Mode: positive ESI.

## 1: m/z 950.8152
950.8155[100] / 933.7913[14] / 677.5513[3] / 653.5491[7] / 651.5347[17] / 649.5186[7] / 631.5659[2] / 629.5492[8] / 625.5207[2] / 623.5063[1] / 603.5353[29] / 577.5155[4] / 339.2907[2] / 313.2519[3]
Level 3: TG 58:7 | C61H104O6 | [M+NH4]+. Elutes at 10.5 min.
Peak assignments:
  950.8155 C61H108NO6+ (precursor)
  933.7913 C61H105O6+ (NH3 lost)
  677.5513 C45H73O4+
  653.5491 C43H73O4+
  651.5347 C43H71O4+
  649.5186 C43H69O4+
  631.5659 C41H75O4+
  629.5492 C41H73O4+
  625.5207 C41H69O4+
  623.5063 C41H67O4+
  603.5353 C39H71O4+
  339.2907 C21H39O3+
  313.2519 C22H33O+

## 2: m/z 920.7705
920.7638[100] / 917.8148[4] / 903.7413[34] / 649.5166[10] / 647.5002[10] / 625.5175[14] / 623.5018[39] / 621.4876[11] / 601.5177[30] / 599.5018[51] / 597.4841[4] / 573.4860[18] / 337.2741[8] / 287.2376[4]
[M+NH4]+ of TG 56:8, C59H98O6 (rule-based lipid annotation). Elutes at 10.0 min.
Peak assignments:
  920.7638 C59H102NO6+ (precursor)
  903.7413 C59H99O6+ (NH3 lost)
  649.5166 C43H69O4+
  647.5002 C43H67O4+
  625.5175 C41H69O4+
  623.5018 C41H67O4+
  621.4876 C41H65O4+
  601.5177 C39H69O4+
  599.5018 C39H67O4+
  573.4860 C37H65O4+
  337.2741 C21H37O3+
  287.2376 C20H31O+

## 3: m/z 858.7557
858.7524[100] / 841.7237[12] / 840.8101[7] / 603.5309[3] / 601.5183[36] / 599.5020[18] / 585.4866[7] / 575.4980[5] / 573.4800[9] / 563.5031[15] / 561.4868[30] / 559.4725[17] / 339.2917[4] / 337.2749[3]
Composition C54H100NO6+; not identified further. Class: Glycerolipids. Elutes at 10.2 min.
Peak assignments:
  858.7524 C54H100NO6+ (precursor)
  601.5183 C39H69O4+
  599.5020 C39H67O4+
  585.4866 C38H65O4+
  573.4800 C36H63NO4+•
  563.5031 C36H67O4+
  561.4868 C36H65O4+
  559.4725 C36H63O4+
  339.2917 C21H39O3+
  337.2749 C21H37O3+

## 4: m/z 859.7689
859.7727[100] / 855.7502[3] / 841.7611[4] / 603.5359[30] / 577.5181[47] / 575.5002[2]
Ion formula probably C55H103O6+. Elutes at 10.7 min.
Peak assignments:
  859.7727 C55H103O6+ (precursor)
  841.7611 C55H101O5+ (H2O lost)
  603.5359 C39H71O4+
  577.5181 C37H69O4+

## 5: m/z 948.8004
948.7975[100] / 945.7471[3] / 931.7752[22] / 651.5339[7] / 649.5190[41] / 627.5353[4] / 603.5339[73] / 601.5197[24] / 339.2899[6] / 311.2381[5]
Lipid: TG 58:8 (C61H102O6, [M+NH4]+). Sum composition; the individual chains are not resolved. Elutes at 10.3 min.
Peak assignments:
  948.7975 C61H106NO6+ (precursor)
  931.7752 C61H103O6+ (NH3 lost)
  651.5339 C43H71O4+
  649.5190 C43H69O4+
  627.5353 C41H71O4+
  603.5339 C39H71O4+
  601.5197 C39H69O4+
  339.2899 C21H39O3+
  311.2381 C22H31O+

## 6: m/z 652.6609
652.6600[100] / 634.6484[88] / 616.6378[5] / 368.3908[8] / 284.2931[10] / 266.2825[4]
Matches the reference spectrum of Cer 42:0;O2: C42H85NO3, ion [M+H]+. Compound class: ceramide. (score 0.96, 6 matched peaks). Elutes at 9.1 min.
Peak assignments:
  652.6600 C42H86NO3+ (precursor)
  634.6484 C42H84NO2+ (H2O lost)
  616.6378 C42H82NO+ (2 H2O lost)
  368.3908 C24H50NO+

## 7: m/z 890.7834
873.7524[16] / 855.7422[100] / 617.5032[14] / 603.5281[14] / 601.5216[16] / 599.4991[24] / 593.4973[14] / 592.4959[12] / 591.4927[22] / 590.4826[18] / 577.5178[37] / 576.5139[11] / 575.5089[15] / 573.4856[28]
Ion C55H104NO7+, likely [M+NH4]+ of C55H100O7; structure open. Class: Glycerolipids. Elutes at 9.4 min.
Peak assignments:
  873.7524 C55H101O7+ (NH3 lost)
  855.7422 C55H99O6+ (H2O + NH3 lost)
  617.5032 C38H67NO5+•
  601.5216 C39H69O4+
  592.4959 C36H66NO5+
  590.4826 C36H64NO5+
  577.5178 C37H69O4+
  576.5139 C37H68O4+•
  575.5089 C37H67O4+
  573.4856 C37H65O4+

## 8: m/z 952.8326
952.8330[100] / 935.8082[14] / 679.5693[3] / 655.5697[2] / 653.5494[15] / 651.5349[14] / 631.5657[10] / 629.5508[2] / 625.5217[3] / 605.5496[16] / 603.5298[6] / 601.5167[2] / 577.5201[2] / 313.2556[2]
Lipid: TG 58:6 (C61H106O6, [M+NH4]+). Only the total of carbons and double bonds is known. Elutes at 10.7 min.
Peak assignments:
  952.8330 C61H110NO6+ (precursor)
  935.8082 C61H107O6+ (NH3 lost)
  679.5693 C45H75O4+
  655.5697 C43H75O4+
  653.5494 C43H73O4+
  651.5349 C43H71O4+
  631.5657 C41H75O4+
  629.5508 C41H73O4+
  625.5217 C41H69O4+
  605.5496 C39H73O4+
  601.5167 C39H69O4+
  577.5201 C37H69O4+
  313.2556 C22H33O+

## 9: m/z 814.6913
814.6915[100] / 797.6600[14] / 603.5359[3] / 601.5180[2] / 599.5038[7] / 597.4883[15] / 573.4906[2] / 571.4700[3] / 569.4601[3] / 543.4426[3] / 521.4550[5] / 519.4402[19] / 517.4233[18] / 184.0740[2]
Composition C51H92NO6+; not identified further. Class: Glycerolipids. Elutes at 9.6 min.
Peak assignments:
  814.6915 C51H92NO6+ (precursor)
  603.5359 C39H71O4+
  601.5180 C39H69O4+
  599.5038 C39H67O4+
  597.4883 C39H65O4+
  573.4906 C37H65O4+
  571.4700 C37H63O4+
  569.4601 C37H61O4+
  543.4426 C35H59O4+
  521.4550 C33H61O4+
  519.4402 C33H59O4+
  517.4233 C33H57O4+
  184.0740 C9H12O4+•

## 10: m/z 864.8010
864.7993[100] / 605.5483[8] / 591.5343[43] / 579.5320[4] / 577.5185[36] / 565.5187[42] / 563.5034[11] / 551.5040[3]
[M+NH4]+ of TG 51:1, C54H102O6 (rule-based lipid annotation). Elutes at 10.8 min.
Peak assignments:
  864.7993 C54H106NO6+ (precursor)
  605.5483 C39H73O4+
  591.5343 C38H71O4+
  579.5320 C37H71O4+
  577.5185 C37H69O4+
  565.5187 C36H69O4+
  563.5034 C36H67O4+
  551.5040 C35H67O4+

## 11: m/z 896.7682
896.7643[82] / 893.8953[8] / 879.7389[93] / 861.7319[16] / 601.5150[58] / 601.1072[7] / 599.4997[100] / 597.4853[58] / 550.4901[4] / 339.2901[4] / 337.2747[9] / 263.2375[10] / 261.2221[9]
Formula only (level 4): ion C57H102NO6+; adduct uncertain. Elutes at 10.1 min.
Peak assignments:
  896.7643 C57H102NO6+ (precursor)
  861.7319 C57H97O5+ (H2O + NH3 lost)
  597.4853 C39H65O4+
  339.2901 C21H39O3+
  337.2747 C21H37O3+
  263.2375 C18H31O+
  261.2221 C18H29O+

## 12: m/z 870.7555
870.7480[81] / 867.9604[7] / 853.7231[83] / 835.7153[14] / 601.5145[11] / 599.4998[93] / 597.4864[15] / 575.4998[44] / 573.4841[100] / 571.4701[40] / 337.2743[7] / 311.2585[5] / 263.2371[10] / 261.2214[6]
Formula only (level 4): ion C55H100NO6+; adduct uncertain. Elutes at 10.0 min.
Peak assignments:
  870.7480 C55H100NO6+ (precursor)
  835.7153 C55H95O5+ (H2O + NH3 lost)
  597.4864 C39H65O4+
  571.4701 C37H63O4+
  337.2743 C21H37O3+
  311.2585 C19H35O3+
  263.2371 C18H31O+
  261.2214 C18H29O+

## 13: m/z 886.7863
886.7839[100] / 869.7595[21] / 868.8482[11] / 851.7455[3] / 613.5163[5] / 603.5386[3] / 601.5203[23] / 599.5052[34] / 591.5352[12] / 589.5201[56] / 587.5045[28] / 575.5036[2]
[M+NH4]+ of TG 53:4, C56H100O6 (rule-based lipid annotation). Elutes at 10.4 min.
Peak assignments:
  886.7839 C56H104NO6+ (precursor)
  869.7595 C56H101O6+ (NH3 lost)
  851.7455 C56H99O5+ (H2O + NH3 lost)
  613.5163 C40H69O4+
  603.5386 C39H71O4+
  601.5203 C39H69O4+
  599.5052 C39H67O4+
  591.5352 C38H71O4+
  589.5201 C38H69O4+
  587.5045 C38H67O4+
  575.5036 C37H67O4+

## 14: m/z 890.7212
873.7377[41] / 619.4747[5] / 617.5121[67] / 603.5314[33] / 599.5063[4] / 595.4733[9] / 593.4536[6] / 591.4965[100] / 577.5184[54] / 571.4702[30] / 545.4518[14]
Ion formula probably C57H96NO6+. Elutes at 9.6 min.
Peak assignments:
  619.4747 C41H63O4+
  617.5121 C39H69O5+
  599.5063 C39H67O4+
  595.4733 C39H63O4+
  593.4536 C39H61O4+
  591.4965 C37H67O5+
  577.5184 C37H69O4+
  571.4702 C37H63O4+

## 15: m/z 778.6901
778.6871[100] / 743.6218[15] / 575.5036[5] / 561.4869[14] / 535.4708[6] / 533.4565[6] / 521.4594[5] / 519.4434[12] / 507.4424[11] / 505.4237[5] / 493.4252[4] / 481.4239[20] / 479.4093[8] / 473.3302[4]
Level 3: TG 45:2 | C48H88O6 | [M+NH4]+. Elutes at 9.8 min.
Peak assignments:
  778.6871 C48H92NO6+ (precursor)
  575.5036 C37H67O4+
  561.4869 C36H65O4+
  535.4708 C34H63O4+
  533.4565 C34H61O4+
  521.4594 C33H61O4+
  519.4434 C33H59O4+
  507.4424 C32H59O4+
  505.4237 C32H57O4+
  493.4252 C31H57O4+
  481.4239 C30H57O4+
  479.4093 C30H55O4+

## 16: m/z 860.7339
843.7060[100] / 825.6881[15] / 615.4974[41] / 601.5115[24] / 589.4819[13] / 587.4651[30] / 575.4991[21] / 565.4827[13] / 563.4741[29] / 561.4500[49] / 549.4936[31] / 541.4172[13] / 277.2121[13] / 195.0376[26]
Composition C53H98NO7+; not identified further. Class: Glycerolipids. Elutes at 9.2 min.
Peak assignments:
  843.7060 C53H95O7+ (NH3 lost)
  615.4974 C39H67O5+
  601.5115 C38H67NO4+•
  589.4819 C37H65O5+
  587.4651 C37H63O5+
  565.4827 C35H65O5+
  561.4500 C35H61O5+

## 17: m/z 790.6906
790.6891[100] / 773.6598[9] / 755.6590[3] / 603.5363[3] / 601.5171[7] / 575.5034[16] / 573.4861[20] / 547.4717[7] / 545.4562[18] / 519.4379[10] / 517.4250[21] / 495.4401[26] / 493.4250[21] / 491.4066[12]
Composition C49H92NO6+; not identified further. Class: Glycerolipids. Elutes at 9.7 min.
Peak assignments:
  790.6891 C49H92NO6+ (precursor)
  755.6590 C49H87O5+ (H2O + NH3 lost)
  603.5363 C39H71O4+ (C10H21NO2 lost)
  601.5171 C39H69O4+ (C10H23NO2 lost)
  575.5034 C37H67O4+
  573.4861 C37H65O4+
  547.4717 C35H63O4+
  545.4562 C35H61O4+
  517.4250 C33H57O4+
  495.4401 C31H59O4+
  493.4250 C31H57O4+

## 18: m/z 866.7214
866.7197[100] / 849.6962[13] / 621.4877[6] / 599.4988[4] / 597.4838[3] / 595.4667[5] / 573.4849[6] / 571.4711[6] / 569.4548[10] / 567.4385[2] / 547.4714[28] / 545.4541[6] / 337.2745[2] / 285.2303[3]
triacylglycerol; TG 52:7; C55H92O6; [M+NH4]+. Elutes at 9.7 min.
Peak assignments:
  866.7197 C55H96NO6+ (precursor)
  849.6962 C55H93O6+ (NH3 lost)
  621.4877 C41H65O4+
  573.4849 C37H65O4+
  571.4711 C37H63O4+
  569.4548 C37H61O4+
  567.4385 C37H59O4+
  547.4714 C35H63O4+
  545.4541 C35H61O4+
  337.2745 C21H37O3+

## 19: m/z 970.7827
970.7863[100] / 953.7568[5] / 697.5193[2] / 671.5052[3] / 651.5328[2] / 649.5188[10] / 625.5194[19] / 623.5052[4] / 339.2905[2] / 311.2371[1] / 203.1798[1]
Lipid: TG 60:11 (C63H100O6, [M+NH4]+). Elutes at 10.2 min.
Peak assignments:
  970.7863 C63H104NO6+ (precursor)
  953.7568 C63H101O6+ (NH3 lost)
  697.5193 C47H69O4+
  671.5052 C45H67O4+
  651.5328 C43H71O4+
  649.5188 C43H69O4+
  625.5194 C41H69O4+
  623.5052 C41H67O4+
  339.2905 C21H39O3+
  311.2371 C22H31O+
  203.1798 C15H23+

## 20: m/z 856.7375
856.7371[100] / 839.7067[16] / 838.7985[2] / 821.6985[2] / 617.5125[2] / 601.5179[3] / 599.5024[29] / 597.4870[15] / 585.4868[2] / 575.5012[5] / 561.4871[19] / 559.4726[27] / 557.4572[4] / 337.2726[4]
Composition C54H98NO6+; not identified further. Class: Glycerolipids. Elutes at 10.0 min.
Peak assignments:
  856.7371 C54H98NO6+ (precursor)
  821.6985 C54H93O5+ (H2O + NH3 lost)
  617.5125 C39H69O5+
  601.5179 C39H69O4+
  599.5024 C39H67O4+
  597.4870 C39H65O4+
  585.4868 C38H65O4+
  575.5012 C37H67O4+
  561.4871 C36H65O4+
  559.4726 C36H63O4+
  557.4572 C36H61O4+
  337.2726 C21H37O3+

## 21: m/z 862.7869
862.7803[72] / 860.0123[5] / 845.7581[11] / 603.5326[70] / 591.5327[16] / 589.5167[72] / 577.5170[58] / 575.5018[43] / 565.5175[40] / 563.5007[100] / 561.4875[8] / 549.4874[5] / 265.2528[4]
Level 3: TG 51:2 | C54H100O6 | [M+NH4]+. Elutes at 10.5 min.
Peak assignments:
  862.7803 C54H104NO6+ (precursor)
  845.7581 C54H101O6+ (NH3 lost)
  603.5326 C39H71O4+
  591.5327 C38H71O4+
  589.5167 C38H69O4+
  577.5170 C37H69O4+
  575.5018 C37H67O4+
  565.5175 C36H69O4+
  563.5007 C36H67O4+
  561.4875 C36H65O4+
  549.4874 C35H65O4+
  265.2528 C18H33O+

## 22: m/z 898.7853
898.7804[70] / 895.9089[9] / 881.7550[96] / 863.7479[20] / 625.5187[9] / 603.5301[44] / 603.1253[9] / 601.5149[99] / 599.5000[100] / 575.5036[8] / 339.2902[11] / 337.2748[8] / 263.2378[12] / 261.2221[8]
Lipid: TG 54:5 (C57H100O6, [M+NH4]+). Elutes at 10.3 min.
Peak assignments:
  898.7804 C57H104NO6+ (precursor)
  881.7550 C57H101O6+ (NH3 lost)
  863.7479 C57H99O5+ (H2O + NH3 lost)
  625.5187 C41H69O4+
  575.5036 C37H67O4+
  339.2902 C21H39O3+
  337.2748 C21H37O3+
  263.2378 C18H31O+
  261.2221 C18H29O+

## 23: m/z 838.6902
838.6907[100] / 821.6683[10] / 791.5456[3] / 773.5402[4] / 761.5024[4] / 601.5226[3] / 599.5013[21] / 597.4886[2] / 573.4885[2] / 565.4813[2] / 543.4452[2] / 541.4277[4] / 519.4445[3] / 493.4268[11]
[M+NH4]+ of TG 50:7, C53H88O6 (rule-based lipid annotation). Elutes at 9.5 min.
Peak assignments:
  838.6907 C53H92NO6+ (precursor)
  821.6683 C53H89O6+ (NH3 lost)
  601.5226 C39H69O4+
  599.5013 C39H67O4+
  597.4886 C39H65O4+
  573.4885 C37H65O4+
  565.4813 C35H65O5+
  543.4452 C35H59O4+
  541.4277 C35H57O4+
  493.4268 C31H57O4+

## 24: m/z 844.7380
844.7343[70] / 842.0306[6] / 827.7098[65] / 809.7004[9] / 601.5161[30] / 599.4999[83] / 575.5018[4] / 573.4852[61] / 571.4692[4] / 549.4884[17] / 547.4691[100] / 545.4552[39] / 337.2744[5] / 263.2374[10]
Lipid: TG 50:4 (C53H94O6, [M+NH4]+). Elutes at 10.0 min.
Peak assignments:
  844.7343 C53H98NO6+ (precursor)
  827.7098 C53H95O6+ (NH3 lost)
  809.7004 C53H93O5+ (H2O + NH3 lost)
  601.5161 C39H69O4+
  575.5018 C37H67O4+
  573.4852 C37H65O4+
  549.4884 C35H65O4+
  545.4552 C35H61O4+
  337.2744 C21H37O3+
  263.2374 C18H31O+

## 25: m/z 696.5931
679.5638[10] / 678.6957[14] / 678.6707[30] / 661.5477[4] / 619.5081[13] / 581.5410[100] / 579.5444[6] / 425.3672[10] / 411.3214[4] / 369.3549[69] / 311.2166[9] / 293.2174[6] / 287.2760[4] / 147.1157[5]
Composition C45H78NO4+; not identified further. Class: Steroids and steroid derivatives. Elutes at 9.1 min.
Peak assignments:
  679.5638 C45H75O4+ (NH3 lost)
  619.5081 C42H67O3+ (C3H11NO lost)
  369.3549 C27H45+
  287.2760 C21H35+

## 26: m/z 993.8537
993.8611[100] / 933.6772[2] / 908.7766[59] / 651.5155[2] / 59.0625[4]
Composition C63H113N2O6+; not identified further. This ion alone may not settle the call. Elutes at 10.7 min.
Peak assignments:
  993.8611 C63H113N2O6+ (precursor)
  908.7766 C58H102NO6+ (C5H11N lost)
  651.5155 C41H67N2O4+

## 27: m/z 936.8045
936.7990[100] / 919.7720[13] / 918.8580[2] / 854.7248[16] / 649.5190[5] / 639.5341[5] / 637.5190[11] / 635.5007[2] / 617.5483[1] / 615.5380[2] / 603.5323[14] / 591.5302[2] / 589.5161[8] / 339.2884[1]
Composition C60H106NO6+; not identified further. Class: Glycerolipids. Elutes at 10.4 min.
Peak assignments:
  936.7990 C60H106NO6+ (precursor)
  919.7720 C60H103O6+ (NH3 lost)
  854.7248 C54H96NO6+ (C6H10 lost)
  649.5190 C43H69O4+
  639.5341 C42H71O4+
  637.5190 C42H69O4+
  635.5007 C42H67O4+
  617.5483 C40H73O4+
  615.5380 C40H71O4+
  603.5323 C39H71O4+
  339.2884 C21H39O3+

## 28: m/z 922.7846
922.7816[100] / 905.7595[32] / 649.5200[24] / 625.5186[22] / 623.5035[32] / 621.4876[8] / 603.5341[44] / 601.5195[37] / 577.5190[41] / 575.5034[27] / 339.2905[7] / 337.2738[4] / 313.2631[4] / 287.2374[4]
Lipid: TG 56:7 (C59H100O6, [M+NH4]+). Sum composition; the individual chains are not resolved. Elutes at 10.3 min.
Peak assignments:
  922.7816 C59H104NO6+ (precursor)
  905.7595 C59H101O6+ (NH3 lost)
  649.5200 C43H69O4+
  625.5186 C41H69O4+
  623.5035 C41H67O4+
  621.4876 C41H65O4+
  603.5341 C39H71O4+
  601.5195 C39H69O4+
  577.5190 C37H69O4+
  575.5034 C37H67O4+
  339.2905 C21H39O3+
  337.2738 C21H37O3+
  287.2374 C20H31O+

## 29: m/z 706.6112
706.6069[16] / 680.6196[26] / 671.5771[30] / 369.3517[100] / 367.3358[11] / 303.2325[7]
Lipid CE 20:4;O (C47H76O3, [M+NH4]+); chains and positions are not fixed. Elutes at 9.3 min.
Peak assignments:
  706.6069 C47H80NO3+ (precursor)
  671.5771 C47H75O2+ (H2O + NH3 lost)
  369.3517 C27H45+
  367.3358 C27H43+
  303.2325 C20H31O2+

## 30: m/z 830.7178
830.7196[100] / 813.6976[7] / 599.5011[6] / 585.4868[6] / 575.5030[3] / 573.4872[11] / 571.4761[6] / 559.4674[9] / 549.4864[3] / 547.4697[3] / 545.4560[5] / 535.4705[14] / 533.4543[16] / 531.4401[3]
triacylglycerol; TG 49:4; C52H92O6; [M+NH4]+. Only the total of carbons and double bonds is known. Elutes at 9.9 min.
Peak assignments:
  830.7196 C52H96NO6+ (precursor)
  813.6976 C52H93O6+ (NH3 lost)
  599.5011 C39H67O4+
  585.4868 C38H65O4+
  575.5030 C37H67O4+
  573.4872 C37H65O4+
  571.4761 C37H63O4+
  549.4864 C35H65O4+
  547.4697 C35H63O4+
  545.4560 C35H61O4+
  535.4705 C34H63O4+
  533.4543 C34H61O4+
  531.4401 C34H59O4+

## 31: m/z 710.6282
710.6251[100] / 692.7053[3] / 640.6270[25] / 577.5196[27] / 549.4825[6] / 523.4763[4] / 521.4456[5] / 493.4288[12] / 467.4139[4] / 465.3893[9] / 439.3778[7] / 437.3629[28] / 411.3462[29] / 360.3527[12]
Composition C43H84NO6+; not identified further. Class: Glycerolipids. Elutes at 9.3 min.
Peak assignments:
  710.6251 C43H84NO6+ (precursor)
  640.6270 C40H82NO4+ (C3H2O2 lost)
  577.5196 C37H69O4+ (C6H15NO2 lost)
  523.4763 C33H63O4+ (C10H21NO2 lost)
  521.4456 C32H59NO4+•
  493.4288 C31H57O4+
  467.4139 C29H55O4+
  439.3778 C27H51O4+
  437.3629 C27H49O4+
  411.3462 C25H47O4+

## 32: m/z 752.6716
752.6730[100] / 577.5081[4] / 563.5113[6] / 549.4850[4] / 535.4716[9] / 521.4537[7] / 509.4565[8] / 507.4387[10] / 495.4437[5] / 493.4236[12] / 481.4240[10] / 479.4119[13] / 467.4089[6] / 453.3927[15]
Composition C46H90NO6+; not identified further. Class: Glycerolipids. Elutes at 9.7 min.
Peak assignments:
  752.6730 C46H90NO6+ (precursor)
  577.5081 C36H67NO4+•
  549.4850 C35H65O4+
  535.4716 C34H63O4+
  509.4565 C32H61O4+
  507.4387 C32H59O4+
  495.4437 C31H59O4+
  493.4236 C31H57O4+
  481.4240 C30H57O4+
  479.4119 C30H55O4+
  467.4089 C29H55O4+
  453.3927 C28H53O4+

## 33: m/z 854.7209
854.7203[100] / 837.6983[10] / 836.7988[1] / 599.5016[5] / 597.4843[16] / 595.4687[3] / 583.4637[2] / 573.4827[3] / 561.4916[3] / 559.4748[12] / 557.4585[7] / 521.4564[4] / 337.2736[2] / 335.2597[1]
Lipid: TG 51:6 (C54H92O6, [M+NH4]+). Sum composition; the individual chains are not resolved. Elutes at 9.8 min.
Peak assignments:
  854.7203 C54H96NO6+ (precursor)
  837.6983 C54H93O6+ (NH3 lost)
  599.5016 C39H67O4+
  559.4748 C36H63O4+
  557.4585 C36H61O4+
  521.4564 C33H61O4+
  337.2736 C21H37O3+
  335.2597 C21H35O3+

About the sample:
Species: Homo sapiens
Treatment: electroconvulsive therapy
Time: about 3 weeks, before tenth ECT
Material: blood plasma
Clinical group: treatment-resistant depression
Method: QTOF positive mode
Dataset: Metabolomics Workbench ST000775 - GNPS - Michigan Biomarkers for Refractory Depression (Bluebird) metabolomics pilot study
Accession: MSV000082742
